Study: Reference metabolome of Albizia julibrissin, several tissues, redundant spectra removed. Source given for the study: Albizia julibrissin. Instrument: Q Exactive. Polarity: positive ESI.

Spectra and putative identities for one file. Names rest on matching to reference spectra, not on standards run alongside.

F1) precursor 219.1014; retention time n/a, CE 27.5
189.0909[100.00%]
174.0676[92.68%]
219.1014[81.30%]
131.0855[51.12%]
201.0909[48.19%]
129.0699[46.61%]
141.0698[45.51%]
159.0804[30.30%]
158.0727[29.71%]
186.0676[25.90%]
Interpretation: Ion formula C13H15O3+; adduct and structure open. Estimated probability 1.00.
Assigned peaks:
  m/z 219.1014 C13H15O3+ precursor
  m/z 201.0909 C13H13O2+ loss of H2O
  m/z 189.0909 C12H13O2+ loss of CH2O
  m/z 186.0676 C12H10O2+•
  m/z 174.0676 C11H10O2+•
  m/z 159.0804 C11H11O+ loss of C2H4O2
  m/z 158.0727 C11H10O+•
  m/z 141.0698 C11H9+ loss of C2H6O3
  m/z 131.0855 C10H11+ loss of C3H4O3
  m/z 129.0699 C10H9+ loss of C3H6O3

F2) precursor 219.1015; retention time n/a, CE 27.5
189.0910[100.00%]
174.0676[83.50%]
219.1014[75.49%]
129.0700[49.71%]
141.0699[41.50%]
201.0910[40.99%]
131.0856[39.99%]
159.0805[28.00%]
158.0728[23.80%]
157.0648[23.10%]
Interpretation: Ion formula C13H15O3+; adduct and structure open. Estimated probability 1.00.
Assigned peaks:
  m/z 219.1014 C13H15O3+ precursor
  m/z 201.0910 C13H13O2+ loss of H2O
  m/z 189.0910 C12H13O2+ loss of CH2O
  m/z 174.0676 C11H10O2+•
  m/z 159.0805 C11H11O+ loss of C2H4O2
  m/z 158.0728 C11H10O+•
  m/z 157.0648 C11H9O+ loss of C2H6O2
  m/z 141.0699 C11H9+ loss of C2H6O3
  m/z 131.0856 C10H11+ loss of C3H4O3
  m/z 129.0700 C10H9+ loss of C3H6O3

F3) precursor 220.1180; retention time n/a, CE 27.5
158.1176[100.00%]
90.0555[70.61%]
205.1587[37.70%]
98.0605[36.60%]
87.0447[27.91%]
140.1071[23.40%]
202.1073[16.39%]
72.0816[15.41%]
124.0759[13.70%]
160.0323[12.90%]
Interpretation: Ion C9H18NO5+, likely [M+H]+ of C9H17NO5; structure open. Estimated probability 0.99.
Assigned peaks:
  m/z 202.1073 C9H16NO4+ loss of H2O
  m/z 158.1176 C8H16NO2+ loss of CH2O3
  m/z 140.1071 C8H14NO+ loss of CH4O4
  m/z 124.0759 C7H10NO+ loss of C2H8O4
  m/z 98.0605 C5H8NO+ loss of C4H10O4
  m/z 90.0555 C3H8NO2+ loss of C6H10O3
  m/z 87.0447 C4H7O2+ loss of C5H11NO3
  m/z 72.0816 C4H10N+ loss of C5H8O5
Possible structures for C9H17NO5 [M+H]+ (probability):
  pantothenic acid, CC(C)(CO)C(O)C(=O)NCCC(=O)O, p=26%
  other, p=74%

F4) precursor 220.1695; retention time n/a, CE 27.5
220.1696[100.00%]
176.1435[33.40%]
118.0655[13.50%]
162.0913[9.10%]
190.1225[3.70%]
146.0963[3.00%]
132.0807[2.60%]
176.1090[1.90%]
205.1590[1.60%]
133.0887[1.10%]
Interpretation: Ion C14H22NO+, likely [M+H]+ of C14H21NO; structure open. Estimated probability 0.98.
Assigned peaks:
  m/z 220.1696 C14H22NO+ precursor
  m/z 190.1225 C12H16NO+ loss of C2H6
  m/z 176.1435 C12H18N+ loss of C2H4O
  m/z 162.0913 C10H12NO+ loss of C4H10
  m/z 146.0963 C10H12N+ loss of C4H10O
  m/z 132.0807 C9H10N+ loss of C5H12O
  m/z 118.0655 C8H8N+ loss of C6H14O
Possible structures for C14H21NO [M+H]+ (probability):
  4-(4-butylphenyl)morpholine, CCCCc1ccc(N2CCOCC2)cc1, p=14%
  4-[4-(2-methylpropyl)phenyl]morpholine, CC(C)Cc1ccc(N2CCOCC2)cc1, p=5%
  4-[3-(2-methylpropyl)phenyl]morpholine, CC(C)Cc1cccc(N2CCOCC2)c1, p=4%
  other, p=77%

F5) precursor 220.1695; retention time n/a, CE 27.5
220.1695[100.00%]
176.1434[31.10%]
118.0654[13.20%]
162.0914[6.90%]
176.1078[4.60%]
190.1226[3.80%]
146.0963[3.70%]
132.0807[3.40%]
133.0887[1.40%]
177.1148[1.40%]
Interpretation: Ion C14H22NO+, likely [M+H]+ of C14H21NO; structure open. Estimated probability 0.98.
Assigned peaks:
  m/z 220.1695 C14H22NO+ precursor
  m/z 190.1226 C12H16NO+ loss of C2H6
  m/z 176.1434 C12H18N+ loss of C2H4O
  m/z 176.1078 C11H14NO+ loss of C3H8
  m/z 162.0914 C10H12NO+ loss of C4H10
  m/z 146.0963 C10H12N+ loss of C4H10O
  m/z 132.0807 C9H10N+ loss of C5H12O
  m/z 118.0654 C8H8N+ loss of C6H14O
Possible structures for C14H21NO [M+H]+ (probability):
  4-(4-butylphenyl)morpholine, CCCCc1ccc(N2CCOCC2)cc1, p=14%
  4-[4-(2-methylpropyl)phenyl]morpholine, CC(C)Cc1ccc(N2CCOCC2)cc1, p=5%
  4-[3-(2-methylpropyl)phenyl]morpholine, CC(C)Cc1cccc(N2CCOCC2)c1, p=4%
  other, p=77%

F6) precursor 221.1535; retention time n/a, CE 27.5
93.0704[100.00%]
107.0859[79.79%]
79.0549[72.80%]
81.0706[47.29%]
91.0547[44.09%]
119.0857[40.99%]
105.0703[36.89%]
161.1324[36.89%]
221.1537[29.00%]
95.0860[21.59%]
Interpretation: Ion formula C14H21O2+; adduct and structure open. Estimated probability 1.00.
Assigned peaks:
  m/z 221.1537 C14H21O2+ precursor
  m/z 161.1324 C12H17+ loss of C2H4O2
  m/z 119.0857 C9H11+ loss of C5H10O2
  m/z 107.0859 C8H11+ loss of C6H10O2
  m/z 105.0703 C8H9+ loss of C6H12O2
  m/z 95.0860 C7H11+ loss of C7H10O2
  m/z 93.0704 C7H9+ loss of C7H12O2
  m/z 91.0547 C7H7+ loss of C7H14O2
  m/z 81.0706 C6H9+ loss of C8H12O2
  m/z 79.0549 C6H7+ loss of C8H14O2

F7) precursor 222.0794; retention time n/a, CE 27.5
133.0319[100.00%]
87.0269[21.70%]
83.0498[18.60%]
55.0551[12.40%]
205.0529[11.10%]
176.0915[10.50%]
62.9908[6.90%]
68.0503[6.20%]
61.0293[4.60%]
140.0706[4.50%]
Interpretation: Ion C8H16NO4S+, likely [M+H]+ of C8H15NO4S; structure open. Class: Carboxylic acids and derivatives. Estimated probability 0.96.
Assigned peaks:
  m/z 205.0529 C8H13O4S+ loss of NH3
  m/z 176.0915 C7H14NO4+ loss of CH2S
  m/z 140.0706 C7H10NO2+ loss of CH6O2S
  m/z 133.0319 C5H9O2S+ loss of C3H7NO2
  m/z 87.0269 C4H7S+ loss of C4H9NO4
  m/z 83.0498 C5H7O+ loss of C3H9NO3S
  m/z 68.0503 C4H6N+ loss of C4H10O4S
  m/z 62.9908 CH3OS+ loss of C7H13NO3
  m/z 61.0293 C2H5O2+ loss of C6H11NO2S
  m/z 55.0551 C4H7+ loss of C4H9NO4S

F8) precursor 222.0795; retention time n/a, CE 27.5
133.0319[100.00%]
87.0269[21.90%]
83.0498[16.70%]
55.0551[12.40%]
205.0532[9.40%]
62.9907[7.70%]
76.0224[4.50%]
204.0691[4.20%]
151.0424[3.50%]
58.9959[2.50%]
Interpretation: Ion formula C8H16NO4S+; adduct and structure open. Class: Carboxylic acids and derivatives. Estimated probability 1.00.
Assigned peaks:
  m/z 205.0532 C8H13O4S+ loss of NH3
  m/z 204.0691 C8H14NO3S+ loss of H2O
  m/z 133.0319 C5H9O2S+ loss of C3H7NO2
  m/z 87.0269 C4H7S+ loss of C4H9NO4
  m/z 83.0498 C5H7O+ loss of C3H9NO3S
  m/z 76.0224 C2H6NS+ loss of C6H10O4
  m/z 62.9907 CH3OS+ loss of C7H13NO3
  m/z 55.0551 C4H7+ loss of C4H9NO4S

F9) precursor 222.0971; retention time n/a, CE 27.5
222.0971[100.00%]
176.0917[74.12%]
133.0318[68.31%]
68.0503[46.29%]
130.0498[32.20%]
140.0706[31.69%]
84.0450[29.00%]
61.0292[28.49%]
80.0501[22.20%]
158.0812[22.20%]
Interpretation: Ion C8H16NO6+, likely [M+H]+ of C8H15NO6; structure open. Estimated probability 0.97.
Assigned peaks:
  m/z 222.0971 C8H16NO6+ precursor
  m/z 176.0917 C7H14NO4+ loss of CH2O2
  m/z 158.0812 C7H12NO3+ loss of CH2O2 + H2O
  m/z 140.0706 C7H10NO2+ loss of CH6O4
  m/z 130.0498 C5H8NO3+ loss of C3H8O3
  m/z 84.0450 C4H6NO+ loss of C4H10O5
  m/z 80.0501 C5H6N+ loss of C3H10O6
  m/z 68.0503 C4H6N+ loss of C4H10O6
  m/z 61.0292 C2H5O2+ loss of C6H11NO4
Possible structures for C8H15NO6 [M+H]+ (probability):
  O=C(O)C1CC(O)C(O)C(C(O)CO)N1, p=13%
  O=C(O)C1CC(O)C(C(O)C(O)CO)N1 (in silico), p=5%
  O=C(O)C1NC(C(O)C(O)CO)CC1O (in silico), p=3%
  other, p=79%

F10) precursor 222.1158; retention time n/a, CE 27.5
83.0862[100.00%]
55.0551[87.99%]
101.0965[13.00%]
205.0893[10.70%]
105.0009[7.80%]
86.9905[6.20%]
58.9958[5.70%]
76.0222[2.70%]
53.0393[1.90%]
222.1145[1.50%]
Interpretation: Ion formula C9H20NO3S+; adduct and structure open. Estimated probability 0.99.
Assigned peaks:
  m/z 222.1145 C9H20NO3S+ precursor
  m/z 205.0893 C9H17O3S+ loss of NH3
  m/z 105.0009 C3H5O2S+ loss of C6H15NO
  m/z 101.0965 C6H13O+ loss of C3H7NO2S
  m/z 86.9905 C3H3OS+ loss of C6H17NO2
  m/z 83.0862 C6H11+ loss of C3H9NO3S
  m/z 58.9958 C2H3S+ loss of C7H17NO3
  m/z 55.0551 C4H7+ loss of C5H13NO3S

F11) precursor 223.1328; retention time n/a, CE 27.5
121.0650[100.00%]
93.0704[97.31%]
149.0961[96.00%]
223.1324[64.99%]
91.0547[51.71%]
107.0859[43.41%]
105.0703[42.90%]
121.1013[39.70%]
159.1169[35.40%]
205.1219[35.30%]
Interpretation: Ion formula C13H19O3+; adduct and structure open. Estimated probability 1.00.
Assigned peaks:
  m/z 223.1324 C13H19O3+ precursor
  m/z 205.1219 C13H17O2+ loss of H2O
  m/z 159.1169 C12H15+ loss of CH2O2 + H2O
  m/z 149.0961 C10H13O+ loss of C3H6O2
  m/z 121.1013 C9H13+ loss of C4H6O3
  m/z 121.0650 C8H9O+ loss of C5H10O2
  m/z 107.0859 C8H11+ loss of C5H8O3
  m/z 105.0703 C8H9+ loss of C5H10O3
  m/z 93.0704 C7H9+ loss of C6H10O3
  m/z 91.0547 C7H7+ loss of C6H12O3

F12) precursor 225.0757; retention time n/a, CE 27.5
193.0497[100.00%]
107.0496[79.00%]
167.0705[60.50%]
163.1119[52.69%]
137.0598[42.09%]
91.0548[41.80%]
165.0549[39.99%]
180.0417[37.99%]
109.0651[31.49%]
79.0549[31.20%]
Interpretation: Ion formula C11H13O5+; adduct and structure open. Estimated probability 1.00.
Assigned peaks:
  m/z 193.0497 C10H9O4+ loss of CH4O
  m/z 180.0417 C9H8O4+•
  m/z 167.0705 C9H11O3+ loss of C2H2O2
  m/z 165.0549 C9H9O3+ loss of C2H4O2
  m/z 137.0598 C8H9O2+ loss of C3H4O3
  m/z 109.0651 C7H9O+ loss of C4H4O4
  m/z 107.0496 C7H7O+ loss of C4H6O4
  m/z 91.0548 C7H7+ loss of C4H6O5
  m/z 79.0549 C6H7+ loss of C5H6O5

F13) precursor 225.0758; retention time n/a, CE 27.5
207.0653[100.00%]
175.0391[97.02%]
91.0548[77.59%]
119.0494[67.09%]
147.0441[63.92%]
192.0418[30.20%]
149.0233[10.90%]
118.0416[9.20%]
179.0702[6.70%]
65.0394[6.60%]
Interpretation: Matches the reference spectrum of Sinapic acid. Formula C11H12O5, ion [M+H]+, structure COc1cc(C=CC(=O)O)cc(OC)c1O.
Assigned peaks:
  m/z 207.0653 C11H11O4+ loss of H2O
  m/z 192.0418 C10H8O4+•
  m/z 179.0702 C10H11O3+ loss of CH2O2
  m/z 175.0391 C10H7O3+ loss of CH6O2
  m/z 149.0233 C8H5O3+ loss of C3H8O2
  m/z 147.0441 C9H7O2+ coumaroyl acylium
  m/z 119.0494 C8H7O+ loss of C3H6O4
  m/z 91.0548 C7H7+ benzyl/tropylium
  m/z 65.0394 C5H5+ loss of C6H8O5

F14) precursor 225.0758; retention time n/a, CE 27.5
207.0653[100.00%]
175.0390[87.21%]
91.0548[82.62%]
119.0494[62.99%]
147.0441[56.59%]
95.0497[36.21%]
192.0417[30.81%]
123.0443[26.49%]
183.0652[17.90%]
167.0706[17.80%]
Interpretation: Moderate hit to Sinapic acid, COc1cc(C=CC(=O)O)cc(OC)c1O; C11H12O5 as [M+H]+. The formula is firmer than the structure. Belongs to Phenylpropanoids and polyketides > Cinnamic acids and derivatives.
Assigned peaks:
  m/z 207.0653 C11H11O4+ loss of H2O
  m/z 192.0417 C10H8O4+•
  m/z 183.0652 C9H11O4+ loss of C2H2O
  m/z 175.0390 C10H7O3+ loss of CH6O2
  m/z 167.0706 C9H11O3+ loss of C2H2O2
  m/z 147.0441 C9H7O2+ loss of C2H6O3
  m/z 123.0443 C7H7O2+ loss of C4H6O3
  m/z 119.0494 C8H7O+ loss of C3H6O4
  m/z 95.0497 C6H7O+ loss of C5H6O4
  m/z 91.0548 C7H7+ loss of C4H6O5

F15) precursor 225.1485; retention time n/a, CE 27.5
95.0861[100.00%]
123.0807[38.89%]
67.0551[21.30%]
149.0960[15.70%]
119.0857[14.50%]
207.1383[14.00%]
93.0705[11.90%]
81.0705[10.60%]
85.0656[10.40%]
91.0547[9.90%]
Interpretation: Ion C13H21O3+, likely [M+H]+ of C13H20O3; structure open. Estimated probability 0.87.
Assigned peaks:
  m/z 207.1383 C13H19O2+ loss of H2O
  m/z 149.0960 C10H13O+ loss of C3H8O2
  m/z 123.0807 C8H11O+ loss of C5H10O2
  m/z 119.0857 C9H11+ loss of C4H10O3
  m/z 95.0861 C7H11+ loss of C6H10O3
  m/z 93.0705 C7H9+ loss of C6H12O3
  m/z 91.0547 C7H7+ loss of C6H14O3
  m/z 85.0656 C5H9O+ loss of C8H12O2
  m/z 81.0705 C6H9+ loss of C7H12O3
  m/z 67.0551 C5H7+ loss of C8H14O3

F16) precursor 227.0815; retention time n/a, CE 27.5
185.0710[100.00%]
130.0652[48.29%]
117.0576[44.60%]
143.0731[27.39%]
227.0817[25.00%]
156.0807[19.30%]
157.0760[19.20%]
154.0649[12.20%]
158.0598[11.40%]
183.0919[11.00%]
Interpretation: Ion C13H11N2O2+, likely [M+H]+ of C13H10N2O2; structure open. Estimated probability 0.82.
Assigned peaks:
  m/z 227.0817 C13H11N2O2+ precursor
  m/z 185.0710 C11H9N2O+ loss of C2H2O
  m/z 183.0919 C12H11N2+ loss of CO2
  m/z 158.0598 C10H8NO+ loss of C3H3NO
  m/z 157.0760 C10H9N2+ loss of C3H2O2
  m/z 156.0807 C11H10N+ loss of C2HNO2
  m/z 154.0649 C11H8N+ loss of C2H3NO2
  m/z 143.0731 C10H9N+•
  m/z 130.0652 C9H8N+ loss of C4H3NO2
  m/z 117.0576 C8H7N+•

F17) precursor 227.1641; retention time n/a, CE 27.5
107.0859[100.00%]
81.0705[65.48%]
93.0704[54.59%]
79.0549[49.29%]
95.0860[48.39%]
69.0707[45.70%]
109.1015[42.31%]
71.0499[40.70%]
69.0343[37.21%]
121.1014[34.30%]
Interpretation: Ion C13H23O3+, likely [M+H]+ of C13H22O3; structure open. Estimated probability 0.93.
Assigned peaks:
  m/z 121.1014 C9H13+ loss of C4H10O3
  m/z 109.1015 C8H13+ loss of C5H10O3
  m/z 107.0859 C8H11+ loss of C5H12O3
  m/z 95.0860 C7H11+ loss of C6H12O3
  m/z 93.0704 C7H9+ loss of C6H14O3
  m/z 81.0705 C6H9+ loss of C7H14O3
  m/z 79.0549 C6H7+ loss of C7H16O3
  m/z 71.0499 C4H7O+ loss of C9H16O2
  m/z 69.0707 C5H9+ loss of C8H14O3
  m/z 69.0343 C4H5O+ loss of C9H18O2

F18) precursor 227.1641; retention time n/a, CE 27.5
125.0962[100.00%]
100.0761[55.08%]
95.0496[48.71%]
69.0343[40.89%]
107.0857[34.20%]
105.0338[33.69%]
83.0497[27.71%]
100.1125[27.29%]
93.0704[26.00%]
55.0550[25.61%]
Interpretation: Ion C13H23O3+, likely [M+H]+ of C13H22O3; structure open. Estimated probability 0.98.
Assigned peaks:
  m/z 125.0962 C8H13O+ loss of C5H10O2
  m/z 107.0857 C8H11+ loss of C5H12O3
  m/z 105.0338 C7H5O+ loss of C6H18O2
  m/z 95.0496 C6H7O+ loss of C7H16O2
  m/z 93.0704 C7H9+ loss of C6H14O3
  m/z 83.0497 C5H7O+ loss of C8H16O2
  m/z 69.0343 C4H5O+ loss of C9H18O2
  m/z 55.0550 C4H7+ loss of C9H16O3

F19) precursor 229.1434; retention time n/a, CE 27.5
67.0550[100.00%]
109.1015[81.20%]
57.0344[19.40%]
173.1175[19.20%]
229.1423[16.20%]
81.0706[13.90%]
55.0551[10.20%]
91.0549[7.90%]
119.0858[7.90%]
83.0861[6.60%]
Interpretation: Ion C12H21O4+, likely [M+H]+ of C12H20O4; structure open. Estimated probability 0.94.
Assigned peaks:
  m/z 229.1423 C12H21O4+ precursor
  m/z 173.1175 C9H17O3+ loss of C3H4O
  m/z 119.0858 C9H11+ loss of C3H10O4
  m/z 109.1015 C8H13+ loss of C4H8O4
  m/z 91.0549 C7H7+ loss of C5H14O4
  m/z 83.0861 C6H11+ loss of C6H10O4
  m/z 81.0706 C6H9+ loss of C6H12O4
  m/z 67.0550 C5H7+ loss of C7H14O4
  m/z 57.0344 C3H5O+ loss of C9H16O3
  m/z 55.0551 C4H7+ loss of C8H14O4

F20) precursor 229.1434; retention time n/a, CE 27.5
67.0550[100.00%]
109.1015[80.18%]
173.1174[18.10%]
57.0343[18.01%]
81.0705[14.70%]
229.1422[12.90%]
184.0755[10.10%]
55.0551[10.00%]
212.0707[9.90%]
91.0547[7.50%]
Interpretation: Ion C12H21O4+, likely [M+H]+ of C12H20O4; structure open. Estimated probability 0.93.
Assigned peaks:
  m/z 229.1422 C12H21O4+ precursor
  m/z 173.1174 C9H17O3+ loss of C3H4O
  m/z 109.1015 C8H13+ loss of C4H8O4
  m/z 91.0547 C7H7+ loss of C5H14O4
  m/z 81.0705 C6H9+ loss of C6H12O4
  m/z 67.0550 C5H7+ loss of C7H14O4
  m/z 57.0343 C3H5O+ loss of C9H16O3
  m/z 55.0551 C4H7+ loss of C8H14O4

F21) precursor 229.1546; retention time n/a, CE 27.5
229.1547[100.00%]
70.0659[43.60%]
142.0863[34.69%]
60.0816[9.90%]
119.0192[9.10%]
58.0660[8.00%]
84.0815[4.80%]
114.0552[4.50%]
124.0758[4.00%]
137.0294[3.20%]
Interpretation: Ion formula C11H21N2O3+; adduct and structure open. Class: Carboxylic acids and derivatives. Estimated probability 1.00.
Assigned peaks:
  m/z 229.1547 C11H21N2O3+ precursor
  m/z 142.0863 C7H12NO2+ loss of C4H9NO
  m/z 124.0758 C7H10NO+ loss of C4H11NO2
  m/z 114.0552 C5H8NO2+ loss of C6H13NO
  m/z 84.0815 C5H10N+ loss of C6H11NO3
  m/z 70.0659 C4H8N+ loss of C7H13NO3
  m/z 60.0816 C3H10N+ loss of C8H11NO3
  m/z 58.0660 C3H8N+ loss of C8H13NO3
Possible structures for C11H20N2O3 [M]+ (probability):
  Tmap, CC(C(=O)N1CCCC1C(=O)[O-])[N+](C)(C)C, p=30%
  other, p=70%

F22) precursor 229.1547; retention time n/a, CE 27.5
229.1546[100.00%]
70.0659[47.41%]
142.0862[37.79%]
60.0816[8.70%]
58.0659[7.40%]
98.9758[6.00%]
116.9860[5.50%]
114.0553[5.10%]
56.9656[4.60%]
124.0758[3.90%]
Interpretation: Ion formula C11H21N2O3+; adduct and structure open. Class: Carboxylic acids and derivatives. Estimated probability 1.00.
Assigned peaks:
  m/z 229.1546 C11H21N2O3+ precursor
  m/z 142.0862 C7H12NO2+ loss of C4H9NO
  m/z 124.0758 C7H10NO+ loss of C4H11NO2
  m/z 114.0553 C5H8NO2+ loss of C6H13NO
  m/z 70.0659 C4H8N+ loss of C7H13NO3
  m/z 60.0816 C3H10N+ loss of C8H11NO3
  m/z 58.0659 C3H8N+ loss of C8H13NO3
Possible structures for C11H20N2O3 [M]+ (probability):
  Tmap, CC(C(=O)N1CCCC1C(=O)[O-])[N+](C)(C)C, p=30%
  other, p=70%

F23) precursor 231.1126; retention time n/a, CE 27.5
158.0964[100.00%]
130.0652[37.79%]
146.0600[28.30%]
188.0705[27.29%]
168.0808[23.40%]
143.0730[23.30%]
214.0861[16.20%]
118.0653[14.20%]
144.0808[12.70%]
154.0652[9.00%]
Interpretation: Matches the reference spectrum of Tetrahydroharman-3-carboxylic acid. Formula C13H14N2O2, ion [M+H]+, structure c12c([nH]c3ccccc13)C(C)NC(C(=O)O)C2. (Alkaloids and derivatives / Harmala alkaloids).
Assigned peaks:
  m/z 214.0861 C13H12NO2+ loss of NH3
  m/z 188.0705 C11H10NO2+ loss of C2H5N
  m/z 168.0808 C12H10N+ loss of CH5NO2
  m/z 158.0964 C11H12N+ loss of C2H3NO2
  m/z 154.0652 C11H8N+ loss of C2H7NO2
  m/z 146.0600 C9H8NO+ loss of C4H7NO
  m/z 144.0808 C10H10N+ loss of C3H5NO2
  m/z 143.0730 C10H9N+•
  m/z 130.0652 C9H8N+ indolylmethyl (quinolinium)
  m/z 118.0653 C8H8N+ loss of C5H7NO2

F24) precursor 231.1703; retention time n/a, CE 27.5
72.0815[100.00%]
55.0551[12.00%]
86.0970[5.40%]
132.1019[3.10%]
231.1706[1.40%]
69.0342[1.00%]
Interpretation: Ion C11H23N2O3+, likely [M+H]+ of C11H22N2O3; structure open. Class: Carboxylic acids and derivatives. Estimated probability 1.00.
Assigned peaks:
  m/z 231.1706 C11H23N2O3+ precursor
  m/z 86.0970 C5H12N+ loss of C6H11NO3
  m/z 72.0815 C4H10N+ loss of C7H13NO3
  m/z 55.0551 C4H7+ loss of C7H16N2O3
Possible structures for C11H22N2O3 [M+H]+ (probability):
  Valylleucine, CC(C)CC(NC(=O)C(N)C(C)C)C(=O)O, p=8%
  ValylIsoleucine, CCC(C)C(NC(=O)C(N)C(C)C)C(=O)O, p=5%
  other, p=87%

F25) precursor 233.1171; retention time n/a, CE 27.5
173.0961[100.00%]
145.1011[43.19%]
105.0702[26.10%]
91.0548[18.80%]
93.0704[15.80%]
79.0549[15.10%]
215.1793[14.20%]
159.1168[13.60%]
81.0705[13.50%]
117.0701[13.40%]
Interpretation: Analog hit: 7alpha-Hydroxydehydrocostus lactone | C=C1CCC2(O)C(=C)C(=O)OC2C2C(=C)CCC12 | [M+H]+ | delta -14.0157 | -CH2. So [M+H]+ of C14H16O3. The scaffold is a hypothesis.
Assigned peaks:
  m/z 173.0961 C12H13O+ loss of C2H4O2
  m/z 159.1168 C12H15+ loss of C2H2O3
  m/z 145.1011 C11H13+ loss of C3H4O3
  m/z 117.0701 C9H9+ loss of C5H8O3
  m/z 105.0702 C8H9+ loss of C6H8O3
  m/z 93.0704 C7H9+ loss of C7H8O3
  m/z 91.0548 C7H7+ loss of C7H10O3
  m/z 81.0705 C6H9+ loss of C8H8O3
  m/z 79.0549 C6H7+ loss of C8H10O3

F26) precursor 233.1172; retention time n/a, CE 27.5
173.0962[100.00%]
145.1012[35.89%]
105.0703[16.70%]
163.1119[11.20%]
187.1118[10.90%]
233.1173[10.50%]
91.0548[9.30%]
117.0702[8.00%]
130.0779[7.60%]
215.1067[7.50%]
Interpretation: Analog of Leucodin (CC1=C2C(=O)CC(C)=C2C2OC(=O)C(C)C2CC1); mass difference -14.0157, -CH2. So [M+H]+ of C14H16O3. Suggests one CH2 fewer (demethylated form or lower homolog). The formula is firmer than the structure.
Assigned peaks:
  m/z 233.1173 C14H17O3+ precursor
  m/z 215.1067 C14H15O2+ loss of H2O
  m/z 187.1118 C13H15O+ loss of CH2O2
  m/z 173.0962 C12H13O+ loss of C2H4O2
  m/z 163.1119 C11H15O+ loss of C3H2O2
  m/z 145.1012 C11H13+ loss of C3H4O3
  m/z 117.0702 C9H9+ loss of C5H8O3
  m/z 105.0703 C8H9+ loss of C6H8O3
  m/z 91.0548 C7H7+ loss of C7H10O3

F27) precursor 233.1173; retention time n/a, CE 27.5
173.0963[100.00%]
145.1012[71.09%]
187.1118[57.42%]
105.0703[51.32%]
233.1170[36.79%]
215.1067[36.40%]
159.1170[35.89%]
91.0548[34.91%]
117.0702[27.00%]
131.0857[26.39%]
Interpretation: Ion formula C14H17O3+; adduct and structure open. Estimated probability 1.00.
Assigned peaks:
  m/z 233.1170 C14H17O3+ precursor
  m/z 215.1067 C14H15O2+ loss of H2O
  m/z 187.1118 C13H15O+ loss of CH2O2
  m/z 173.0963 C12H13O+ loss of C2H4O2
  m/z 159.1170 C12H15+ loss of C2H2O3
  m/z 145.1012 C11H13+ loss of C3H4O3
  m/z 131.0857 C10H11+ loss of C4H6O3
  m/z 117.0702 C9H9+ loss of C5H8O3
  m/z 105.0703 C8H9+ loss of C6H8O3
  m/z 91.0548 C7H7+ loss of C7H10O3

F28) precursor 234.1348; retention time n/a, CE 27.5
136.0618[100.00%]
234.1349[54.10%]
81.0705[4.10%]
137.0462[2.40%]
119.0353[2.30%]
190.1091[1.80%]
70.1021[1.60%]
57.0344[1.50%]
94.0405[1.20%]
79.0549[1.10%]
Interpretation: Ion formula C11H16N5O+; adduct and structure open. Class: Imidazopyrimidines. Estimated probability 0.99.
Assigned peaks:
  m/z 234.1349 C11H16N5O+ precursor
  m/z 136.0618 C5H6N5+ loss of C6H10O
  m/z 81.0705 C6H9+ loss of C5H7N5O

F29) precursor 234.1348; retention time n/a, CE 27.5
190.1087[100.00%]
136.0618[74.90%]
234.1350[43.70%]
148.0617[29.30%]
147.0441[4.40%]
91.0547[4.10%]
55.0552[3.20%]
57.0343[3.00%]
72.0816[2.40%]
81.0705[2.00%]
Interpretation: Ion C11H16N5O+, likely [M+H]+ of C11H15N5O; structure open. Class: Imidazopyrimidines. Estimated probability 0.95.
Assigned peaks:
  m/z 234.1350 C11H16N5O+ precursor
  m/z 190.1087 C9H12N5+ loss of C2H4O
  m/z 148.0617 C6H6N5+ loss of C5H10O
  m/z 136.0618 C5H6N5+ loss of C6H10O
  m/z 91.0547 C7H7+ loss of C4H9N5O

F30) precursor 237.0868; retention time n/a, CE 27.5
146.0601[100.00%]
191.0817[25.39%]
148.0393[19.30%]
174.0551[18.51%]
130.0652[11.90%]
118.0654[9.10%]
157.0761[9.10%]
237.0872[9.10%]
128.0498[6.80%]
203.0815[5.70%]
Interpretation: Ion C11H13N2O4+, likely [M+H]+ of C11H12N2O4; structure open. Estimated probability 0.94.
Assigned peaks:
  m/z 237.0872 C11H13N2O4+ precursor
  m/z 191.0817 C10H11N2O2+ loss of CH2O2
  m/z 174.0551 C10H8NO2+ loss of CH5NO2
  m/z 157.0761 C10H9N2+ loss of CH4O4
  m/z 148.0393 C8H6NO2+ loss of C3H7NO2
  m/z 146.0601 C9H8NO+ loss of C2H5NO3
  m/z 130.0652 C9H8N+ loss of C2H5NO4
  m/z 128.0498 C9H6N+ loss of C2H7NO4
  m/z 118.0654 C8H8N+ loss of C3H5NO4
Possible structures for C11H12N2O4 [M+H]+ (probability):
  O=C(O)C1CC2(OO)c3ccccc3NC2N1, p=22%
  NC(CC12OOC1Nc1ccccc12)C(=O)O, p=11%
  Formylkynurenine, NC(CC(=O)c1ccccc1NC=O)C(=O)O, p=8%
  O=C(O)C1CC2c3ccccc3N(O)C2(O)N1, p=7%
  2-amino-3-[(3S)-3-hydroperoxyindol-3-yl]propanoic acid, NC(CC1(OO)C=Nc2ccccc21)C(=O)O, p=6%
  other, p=46%

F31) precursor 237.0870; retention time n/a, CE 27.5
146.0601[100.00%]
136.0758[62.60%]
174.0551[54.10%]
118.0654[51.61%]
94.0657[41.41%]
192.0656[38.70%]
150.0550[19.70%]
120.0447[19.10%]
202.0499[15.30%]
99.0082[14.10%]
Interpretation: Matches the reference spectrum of Formylkynurenine. Formula C11H12N2O4, ion [M+H]+, structure NC(CC(=O)c1ccccc1NC=O)C(=O)O. Compound class: Organic oxygen compounds / Organooxygen compounds.
Assigned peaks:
  m/z 202.0499 C11H8NO3+ loss of H2O + NH3
  m/z 192.0656 C10H10NO3+ loss of CH3NO
  m/z 174.0551 C10H8NO2+ loss of CH5NO2
  m/z 150.0550 C8H8NO2+ loss of C3H5NO2
  m/z 146.0601 C9H8NO+ loss of C2H5NO3
  m/z 136.0758 C8H10NO+ loss of C3H3NO3
  m/z 120.0447 C7H6NO+ loss of C4H7NO3
  m/z 118.0654 C8H8N+ loss of C3H5NO4
  m/z 99.0082 C4H3O3+ loss of C7H10N2O
  m/z 94.0657 C6H8N+ loss of C5H5NO4

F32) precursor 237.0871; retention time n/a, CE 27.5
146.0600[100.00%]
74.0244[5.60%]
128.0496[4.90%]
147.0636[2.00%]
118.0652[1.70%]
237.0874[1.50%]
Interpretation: Ion formula C11H13N2O4+; adduct and structure open. Estimated probability 0.99.
Assigned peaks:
  m/z 237.0874 C11H13N2O4+ precursor
  m/z 146.0600 C9H8NO+ loss of C2H5NO3
  m/z 128.0496 C9H6N+ loss of C2H7NO4
  m/z 74.0244 C2H4NO2+ loss of C9H9NO2
Possible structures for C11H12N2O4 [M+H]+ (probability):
  3-(3-hydroxy-2-oxo-2,3-dihydro-1H-indol-3-yl)-alanine, NC(CC1(O)C(=O)Nc2ccccc21)C(=O)O, p=34%
  O=C(O)C(Cc1c[nH]c2ccc(O)cc12)NO, p=6%
  Formylkynurenine, NC(CC(=O)c1ccccc1NC=O)C(=O)O, p=4%
  other, p=56%

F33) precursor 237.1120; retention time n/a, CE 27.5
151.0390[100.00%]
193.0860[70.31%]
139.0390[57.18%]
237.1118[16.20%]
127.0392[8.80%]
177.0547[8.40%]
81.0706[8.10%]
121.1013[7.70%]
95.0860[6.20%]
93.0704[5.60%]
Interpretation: Ion formula C13H17O4+; adduct and structure open. Estimated probability 0.99.
Assigned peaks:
  m/z 237.1118 C13H17O4+ precursor
  m/z 193.0860 C11H13O3+ loss of C2H4O
  m/z 177.0547 C10H9O3+ loss of C3H8O
  m/z 151.0390 C8H7O3+ loss of C5H10O
  m/z 139.0390 C7H7O3+ loss of C6H10O
  m/z 127.0392 C6H7O3+ loss of C7H10O
  m/z 121.1013 C9H13+ loss of C4H4O4
  m/z 95.0860 C7H11+ loss of C6H6O4
  m/z 93.0704 C7H9+ loss of C6H8O4
  m/z 81.0706 C6H9+ loss of C7H8O4

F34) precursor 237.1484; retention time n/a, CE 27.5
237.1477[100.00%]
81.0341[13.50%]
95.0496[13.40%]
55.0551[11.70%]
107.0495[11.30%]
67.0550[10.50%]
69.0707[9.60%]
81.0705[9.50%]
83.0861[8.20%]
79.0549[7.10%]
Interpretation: Ion formula C14H21O3+; adduct and structure open. Estimated probability 1.00.
Assigned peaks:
  m/z 237.1477 C14H21O3+ precursor
  m/z 107.0495 C7H7O+ loss of C7H14O2
  m/z 95.0496 C6H7O+ loss of C8H14O2
  m/z 83.0861 C6H11+ loss of C8H10O3
  m/z 81.0705 C6H9+ loss of C8H12O3
  m/z 81.0341 C5H5O+ loss of C9H16O2
  m/z 79.0549 C6H7+ loss of C8H14O3
  m/z 69.0707 C5H9+ loss of C9H12O3
  m/z 67.0550 C5H7+ loss of C9H14O3
  m/z 55.0551 C4H7+ loss of C10H14O3

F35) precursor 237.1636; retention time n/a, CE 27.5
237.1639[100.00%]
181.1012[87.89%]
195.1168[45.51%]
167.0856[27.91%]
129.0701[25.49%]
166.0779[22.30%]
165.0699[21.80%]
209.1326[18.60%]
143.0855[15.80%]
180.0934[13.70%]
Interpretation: Ion formula C18H21+; adduct and structure open. Estimated probability 1.00.
Assigned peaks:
  m/z 237.1639 C18H21+ precursor
  m/z 209.1326 C16H17+ loss of C2H4
  m/z 195.1168 C15H15+ loss of C3H6
  m/z 181.1012 C14H13+ loss of C4H8
  m/z 180.0934 C14H12+•
  m/z 167.0856 C13H11+ loss of C5H10
  m/z 166.0779 C13H10+•
  m/z 165.0699 C13H9+ loss of C5H12
  m/z 143.0855 C11H11+ loss of C7H10
  m/z 129.0701 C10H9+ loss of C8H12

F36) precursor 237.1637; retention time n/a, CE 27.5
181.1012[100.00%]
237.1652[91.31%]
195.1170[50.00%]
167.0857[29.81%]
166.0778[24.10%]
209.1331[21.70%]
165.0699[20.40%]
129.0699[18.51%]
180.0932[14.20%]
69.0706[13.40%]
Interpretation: Ion formula C18H21+; adduct and structure open. Estimated probability 1.00.
Assigned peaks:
  m/z 237.1652 C18H21+ precursor
  m/z 209.1331 C16H17+ loss of C2H4
  m/z 195.1170 C15H15+ loss of C3H6
  m/z 181.1012 C14H13+ loss of C4H8
  m/z 180.0932 C14H12+•
  m/z 167.0857 C13H11+ loss of C5H10
  m/z 166.0778 C13H10+•
  m/z 165.0699 C13H9+ loss of C5H12
  m/z 129.0699 C10H9+ loss of C8H12
  m/z 69.0706 C5H9+ loss of C13H12

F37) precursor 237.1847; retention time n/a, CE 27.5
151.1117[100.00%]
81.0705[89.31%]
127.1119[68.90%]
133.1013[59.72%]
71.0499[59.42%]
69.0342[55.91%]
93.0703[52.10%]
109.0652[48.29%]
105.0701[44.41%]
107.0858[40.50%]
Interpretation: Ion formula C15H25O2+; adduct and structure open. Estimated probability 1.00.
Assigned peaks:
  m/z 151.1117 C10H15O+ loss of C5H10O
  m/z 133.1013 C10H13+ loss of C5H12O2
  m/z 127.1119 C8H15O+ loss of C7H10O
  m/z 109.0652 C7H9O+ loss of C8H16O
  m/z 107.0858 C8H11+ loss of C7H14O2
  m/z 105.0701 C8H9+ loss of C7H16O2
  m/z 93.0703 C7H9+ loss of C8H16O2
  m/z 81.0705 C6H9+ loss of C9H16O2
  m/z 71.0499 C4H7O+ loss of C11H18O
  m/z 69.0342 C4H5O+ loss of C11H20O

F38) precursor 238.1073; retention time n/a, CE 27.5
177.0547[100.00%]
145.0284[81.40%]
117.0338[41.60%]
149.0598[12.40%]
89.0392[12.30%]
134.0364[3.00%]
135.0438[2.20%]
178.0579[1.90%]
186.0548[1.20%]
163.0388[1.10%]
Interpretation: Ion formula C12H16NO4+; adduct and structure open. Estimated probability 1.00.
Assigned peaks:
  m/z 177.0547 C10H9O3+ loss of C2H7NO
  m/z 149.0598 C9H9O2+ loss of C3H7NO2
  m/z 145.0284 C9H5O2+ loss of C3H11NO2
  m/z 117.0338 C8H5O+ loss of C4H11NO3
  m/z 89.0392 C7H5+ loss of C5H11NO4
